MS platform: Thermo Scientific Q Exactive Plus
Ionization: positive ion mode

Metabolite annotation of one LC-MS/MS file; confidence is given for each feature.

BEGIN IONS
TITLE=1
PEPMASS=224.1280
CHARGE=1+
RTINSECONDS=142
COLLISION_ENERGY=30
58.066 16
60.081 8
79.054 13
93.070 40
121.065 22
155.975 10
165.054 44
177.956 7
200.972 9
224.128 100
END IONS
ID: Ion formula C12H18NO3+; adduct and structure open. Confidence 1.00.
Peak formulas, by exact mass: 224.128: precursor; 165.054: C9H9O3+ (loss of C3H9N); 121.065: C8H9O+ (loss of C4H9NO2); 93.070: C7H9+ (loss of C5H9NO3); 79.054: C6H7+ (loss of C6H11NO3); 60.081: C3H10N+ (loss of C9H8O3); 58.066: C3H8N+ (loss of C9H10O3)

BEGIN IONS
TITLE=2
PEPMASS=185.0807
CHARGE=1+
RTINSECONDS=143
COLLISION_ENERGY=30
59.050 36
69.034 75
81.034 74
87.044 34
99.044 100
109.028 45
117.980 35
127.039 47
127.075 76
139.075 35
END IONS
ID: Ion formula C9H13O4+; adduct and structure open. Confidence 0.93.
Peak formulas, by exact mass: 139.075: C8H11O2+ (loss of CH2O2); 127.075: C7H11O2+ (loss of C2H2O2); 127.039: C6H7O3+ (loss of C3H6O); 109.028: C6H5O2+ (loss of C3H8O2); 99.044: C5H7O2+ (loss of C4H6O2); 87.044: C4H7O2+ (loss of C5H6O2); 81.034: C5H5O+ (loss of C4H8O3); 69.034: C4H5O+ (loss of C5H8O3); 59.050: C3H7O+ (loss of C6H6O3)

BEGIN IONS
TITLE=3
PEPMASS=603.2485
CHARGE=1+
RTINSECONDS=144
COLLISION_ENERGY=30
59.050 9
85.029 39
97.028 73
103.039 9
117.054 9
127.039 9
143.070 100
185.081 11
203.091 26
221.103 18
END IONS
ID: C24H43O17+; most likely C24H42O17 as [M+H]+. No structure assigned. Confidence 0.71.
Peak formulas, by exact mass: 221.103: C9H17O6+; 203.091: C9H15O5+; 185.081: C9H13O4+; 143.070: C7H11O3+; 127.039: C6H7O3+; 117.054: C5H9O3+; 103.039: C4H7O3+; 97.028: C5H5O2+; 85.029: C4H5O2+; 59.050: C3H7O+
